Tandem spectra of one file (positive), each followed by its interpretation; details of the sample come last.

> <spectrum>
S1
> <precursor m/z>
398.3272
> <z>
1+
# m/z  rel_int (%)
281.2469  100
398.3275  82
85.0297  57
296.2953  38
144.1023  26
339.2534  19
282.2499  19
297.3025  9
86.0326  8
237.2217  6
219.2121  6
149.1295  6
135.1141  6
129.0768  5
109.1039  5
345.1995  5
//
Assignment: Level 3: CAR 16:1 | C23H43NO4 | [M+H]+. Retention 7.0 min.
Peak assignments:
398.3275 C23H44NO4+ precursor
339.2534 C20H35O4+ loss of C3H9N
296.2953 C19H38NO+
281.2469 C18H33O2+
237.2217 C16H29O+
219.2121 C16H27+
144.1023 C7H14NO2+

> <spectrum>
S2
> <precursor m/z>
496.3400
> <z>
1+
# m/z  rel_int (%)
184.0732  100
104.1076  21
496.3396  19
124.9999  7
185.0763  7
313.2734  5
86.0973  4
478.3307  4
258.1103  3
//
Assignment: Level 3: LPC 16:0 | C24H50NO7P | [M+H]+. Retention 7.0 min.
Peak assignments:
496.3396 C24H51NO7P+ precursor
478.3307 C24H49NO6P+ loss of H2O
313.2734 C19H37O3+
184.0732 C5H15NO4P+
124.9999 C2H6O4P+
104.1076 C5H14NO+
86.0973 C5H12N+

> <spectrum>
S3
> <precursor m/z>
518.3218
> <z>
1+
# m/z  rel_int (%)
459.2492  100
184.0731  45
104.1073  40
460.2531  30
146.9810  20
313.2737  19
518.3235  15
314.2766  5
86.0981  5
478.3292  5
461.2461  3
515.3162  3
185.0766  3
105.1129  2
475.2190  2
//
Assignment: [M+Na]+ of LPC 16:0, C24H50NO7P. Confidence 0.95. Retention 7.0 min.
Peak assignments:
518.3235 C24H50NNaO7P+ precursor
459.2492 C21H41NaO7P+ loss of C3H9N
313.2737 C19H37O3+
146.9810 C2H5NaO4P+
104.1073 C5H14NO+

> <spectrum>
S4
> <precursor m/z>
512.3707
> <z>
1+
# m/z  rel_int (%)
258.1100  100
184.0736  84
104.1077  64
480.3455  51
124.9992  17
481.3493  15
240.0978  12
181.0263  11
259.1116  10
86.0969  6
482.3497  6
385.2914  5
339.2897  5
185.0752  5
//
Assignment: C25H55NO7P+; most likely C25H54NO7P as [M+H]+. No structure assigned. Class: Glycerophospholipids. Confidence 0.98. Retention 7.1 min.
Candidates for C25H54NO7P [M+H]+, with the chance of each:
1-O-(2-methoxyhexadecyl)-glycerol-3-phosphocholine, CCCCCCCCCCCCCCC(COCC(O)COP(=O)([O-])OCC[N+](C)(C)C)OC, p=0.23
CCCCCCCCCCCCCCCC(OC)OCC(O)COP(=O)([O-])OCC[N+](C)(C)C (in silico), p=0.13
none of these, p=0.64
Peak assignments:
480.3455 C24H51NO6P+ loss of CH4O
258.1100 C8H21NO6P+
184.0736 C5H15NO4P+
181.0263 C5H10O5P+
124.9992 C2H6O4P+
104.1077 C5H14NO+
86.0969 C5H12N+

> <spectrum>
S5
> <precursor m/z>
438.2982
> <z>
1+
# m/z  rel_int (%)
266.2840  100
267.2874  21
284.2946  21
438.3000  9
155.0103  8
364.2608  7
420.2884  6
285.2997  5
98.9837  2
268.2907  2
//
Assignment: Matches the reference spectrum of LPE O-16:1: C21H44NO6P, ion [M+H]+. Belongs to ether lysophosphatidylethanolamine. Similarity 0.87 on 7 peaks. Retention 7.2 min.
Peak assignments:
438.3000 C21H45NO6P+ precursor
420.2884 C21H43NO5P+ loss of H2O
364.2608 C18H39NO4P+ loss of C3H6O2
284.2946 C18H38NO+
266.2840 C18H36N+
155.0103 C3H8O5P+
98.9837 H4O4P+

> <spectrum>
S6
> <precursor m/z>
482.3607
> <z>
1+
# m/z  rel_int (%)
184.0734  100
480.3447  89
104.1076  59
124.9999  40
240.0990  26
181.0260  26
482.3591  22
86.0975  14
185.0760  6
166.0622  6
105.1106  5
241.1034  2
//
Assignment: Level 3: C24H52NO6P | [M+H]+ | LPC O-16:0 or isomer. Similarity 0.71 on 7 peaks. Retention 7.2 min.
Peak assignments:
482.3591 C24H53NO6P+ precursor
240.0990 C8H19NO5P+
184.0734 C5H15NO4P+
181.0260 C5H10O5P+
124.9999 C2H6O4P+
104.1076 C5H14NO+

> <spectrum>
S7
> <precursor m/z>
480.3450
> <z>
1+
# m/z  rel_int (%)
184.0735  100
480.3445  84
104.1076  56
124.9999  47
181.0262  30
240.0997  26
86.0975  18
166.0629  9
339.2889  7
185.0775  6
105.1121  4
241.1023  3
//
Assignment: C24H51NO6P+; most likely C24H50NO6P as [M+H]+. No structure assigned. Class: Glycerophospholipids. Confidence 0.99. Retention 7.2 min.
Peak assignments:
480.3445 C24H51NO6P+ precursor
339.2889 C21H39O3+
240.0997 C8H19NO5P+
184.0735 C5H15NO4P+
181.0262 C5H10O5P+
166.0629 C5H13NO3P+
124.9999 C2H6O4P+
104.1076 C5H14NO+
86.0975 C5H12N+

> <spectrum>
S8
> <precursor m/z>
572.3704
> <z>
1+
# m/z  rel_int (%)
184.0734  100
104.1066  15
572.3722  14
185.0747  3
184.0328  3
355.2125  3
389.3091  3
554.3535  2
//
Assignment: LPC 22:4, C30H54NO7P, [M+H]+; lysophosphatidylcholine by its class-specific fragments. Retention 7.3 min.
Peak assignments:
572.3722 C30H55NO7P+ precursor
184.0734 C5H15NO4P+
104.1066 C5H14NO+

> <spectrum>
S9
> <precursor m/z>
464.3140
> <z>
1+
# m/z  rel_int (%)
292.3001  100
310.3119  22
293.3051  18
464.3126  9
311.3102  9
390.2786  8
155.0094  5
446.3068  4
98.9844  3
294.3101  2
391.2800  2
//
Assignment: C23H47NO6P+; most likely C23H46NO6P as [M+H]+. No structure assigned. Class: Glycerophospholipids. Confidence 0.99. Retention 7.3 min.
Candidates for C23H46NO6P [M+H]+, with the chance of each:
CCCCCC=CCC=CCCCCCCCCNCCOP(=O)(O)OCC(O)CO (in silico), p=0.14
none of these, p=0.86
Peak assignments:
464.3126 C23H47NO6P+ precursor
390.2786 C20H41NO4P+ loss of C3H6O2
310.3119 C20H40NO+
292.3001 C20H38N+

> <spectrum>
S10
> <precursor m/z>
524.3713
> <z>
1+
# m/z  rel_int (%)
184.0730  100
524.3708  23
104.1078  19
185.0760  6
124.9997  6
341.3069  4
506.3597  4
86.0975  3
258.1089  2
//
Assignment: [M+H]+ of LPC 18:0, C26H54NO7P (rule-based lipid annotation). The spectrum gives chain length, not branching or attachment site. Retention 7.6 min.
Peak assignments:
524.3708 C26H55NO7P+ precursor
506.3597 C26H53NO6P+ loss of H2O
341.3069 C21H41O3+
184.0730 C5H15NO4P+
124.9997 C2H6O4P+
104.1078 C5H14NO+

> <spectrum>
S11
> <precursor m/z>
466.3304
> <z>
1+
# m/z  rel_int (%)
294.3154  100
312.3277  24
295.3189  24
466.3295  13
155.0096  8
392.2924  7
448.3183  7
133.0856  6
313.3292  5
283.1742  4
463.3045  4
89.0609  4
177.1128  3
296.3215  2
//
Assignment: C23H49NO6P+; most likely C23H48NO6P as [M+H]+. No structure assigned. Confidence 0.98. Retention 7.8 min.
Candidates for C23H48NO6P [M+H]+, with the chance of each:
CCCCCCCCC=CCCCCCCCCNCCOP(=O)(O)OCC(O)CO (in silico), p=0.09
none of these, p=0.91
Peak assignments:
466.3295 C23H49NO6P+ precursor
448.3183 C23H47NO5P+ loss of H2O
392.2924 C20H43NO4P+ loss of C3H6O2
312.3277 C20H42NO+
294.3154 C20H40N+

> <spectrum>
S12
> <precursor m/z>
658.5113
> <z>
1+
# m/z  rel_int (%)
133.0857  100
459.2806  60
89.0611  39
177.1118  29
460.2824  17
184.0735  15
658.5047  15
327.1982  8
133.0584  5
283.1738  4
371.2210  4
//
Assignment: C33H72NO11+; most likely C33H68O11 as [M+NH4]+. No structure assigned. Class: Organooxygen compounds. Confidence 0.90. Retention 8.1 min.
Candidates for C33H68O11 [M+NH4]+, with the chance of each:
CCCCCCCCCCCC(C)OCCOCCOCCOCCOCCOCCOCCOCCOCCOCCO, p=0.13
C13-Alcohol-10-ethoxylate, CCCCCCCCCCCCCOCCOCCOCCOCCOCCOCCOCCOCCOCCOCCO, p=0.11
none of these, p=0.76
Peak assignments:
658.5047 C33H72NO11+ precursor
459.2806 C20H43O11+
184.0735 C9H12O4+•
177.1118 C8H17O4+
133.0857 C6H13O3+

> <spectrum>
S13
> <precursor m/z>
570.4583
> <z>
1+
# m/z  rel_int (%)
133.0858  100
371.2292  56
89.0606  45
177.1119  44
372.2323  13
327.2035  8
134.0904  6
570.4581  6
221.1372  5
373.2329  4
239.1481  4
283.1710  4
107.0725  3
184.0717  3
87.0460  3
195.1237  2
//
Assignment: C29H64NO9+; most likely C29H60O9 as [M+NH4]+. No structure assigned. Class: Organooxygen compounds. Confidence 0.94. Retention 8.1 min.
Candidates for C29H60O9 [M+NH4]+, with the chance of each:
CCCCCCCCCCCC(C)OCCOCCOCCOCCOCCOCCOCCOCCO, p=0.26
CCCCCCCCCCCCCOCCOCCOCCOCCOCCOCCOCCOCCO, p=0.14
CCCCCCCCCCC(CC)OCCOCCOCCOCCOCCOCCOCCOCCO (in silico), p=0.04
CCCCCCC(CCCCCC)OCCOCCOCCOCCOCCOCCOCCOCCO (in silico), p=0.03
none of these, p=0.53
Peak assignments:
570.4581 C29H64NO9+ precursor
371.2292 C16H35O9+
327.2035 C14H31O8+
177.1119 C8H17O4+
133.0858 C6H13O3+
89.0606 C4H9O2+

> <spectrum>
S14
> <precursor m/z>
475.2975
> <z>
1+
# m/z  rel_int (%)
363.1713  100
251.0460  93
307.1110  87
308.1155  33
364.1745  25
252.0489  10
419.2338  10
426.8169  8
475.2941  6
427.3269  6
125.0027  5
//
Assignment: C28H44O4P+; most likely C28H43O4P as [M+H]+. No structure assigned. Class: Organic phosphoric acids and derivatives. Confidence 0.90. Retention 8.4 min.
Candidates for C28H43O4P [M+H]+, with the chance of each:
bis(2,4-ditert-butylphenyl) hydrogen phosphate, CC(C)(C)c1ccc(OP(=O)(O)Oc2ccc(C(C)(C)C)cc2C(C)(C)C)c(C(C)(C)C)c1, p=0.30
bis(2,6-ditert-butylphenyl) hydrogen phosphate, CC(C)(C)c1cccc(C(C)(C)C)c1OP(=O)(O)Oc1c(C(C)(C)C)cccc1C(C)(C)C, p=0.07
CC(C)(C)CC(C)(C)c1ccc(OP(=O)(O)Oc2ccc(C(C)(C)CC(C)(C)C)cc2)cc1, p=0.04
bis(3,5-ditert-butylphenyl) hydrogen phosphate, CC(C)(C)c1cc(OP(=O)(O)Oc2cc(C(C)(C)C)cc(C(C)(C)C)c2)cc(C(C)(C)C)c1, p=0.03
none of these, p=0.56
Peak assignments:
475.2941 C28H44O4P+ precursor
419.2338 C24H36O4P+ loss of C4H8
363.1713 C20H28O4P+
307.1110 C16H20O4P+
251.0460 C12H12O4P+

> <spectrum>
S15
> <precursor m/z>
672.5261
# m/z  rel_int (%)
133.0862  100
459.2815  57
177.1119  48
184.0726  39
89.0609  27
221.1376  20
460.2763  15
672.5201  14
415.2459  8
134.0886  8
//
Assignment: Unassigned. Retention 8.4 min.

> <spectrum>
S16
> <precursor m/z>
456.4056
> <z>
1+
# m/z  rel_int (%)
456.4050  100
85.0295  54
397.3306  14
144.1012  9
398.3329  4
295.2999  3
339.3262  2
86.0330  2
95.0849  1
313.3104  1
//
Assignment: CAR 20:0, C27H53NO4, [M+H]+; acylcarnitine by its class-specific fragments. Retention 8.7 min.
Peak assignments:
456.4050 C27H54NO4+ precursor
397.3306 C24H45O4+ loss of C3H9N
339.3262 C22H43O2+
295.2999 C20H39O+
144.1012 C7H14NO2+
85.0295 C4H5O2+

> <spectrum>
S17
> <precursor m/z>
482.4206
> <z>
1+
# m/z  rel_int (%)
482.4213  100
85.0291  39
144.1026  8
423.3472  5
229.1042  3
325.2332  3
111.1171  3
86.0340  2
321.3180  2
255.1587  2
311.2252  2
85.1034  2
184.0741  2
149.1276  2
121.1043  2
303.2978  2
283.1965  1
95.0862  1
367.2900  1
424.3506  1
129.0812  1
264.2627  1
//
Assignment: Lipid: CAR 22:1 (C29H55NO4, [M+H]+). Retention 8.8 min.
Peak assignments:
482.4213 C29H56NO4+ precursor
423.3472 C26H47O4+ loss of C3H9N
255.1587 C14H23O4+
144.1026 C7H14NO2+
111.1171 C8H15+
85.0291 C4H5O2+

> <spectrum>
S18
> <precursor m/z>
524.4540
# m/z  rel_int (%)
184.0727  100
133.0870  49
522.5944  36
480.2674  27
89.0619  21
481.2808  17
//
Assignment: Unknown. Retention 9.3 min.

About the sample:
Source given for the study: food metagenome
Instrument: maXis
Sample: material: Chicken_breast_raw; extract: ethanol-water (19:1); setting: solid material, frozen; method: C18 reverse phase UHPLC, ESI positive, Bruker maXis impact HD
Data set: GFOP - Food - Beverage - Data set 1
Accession: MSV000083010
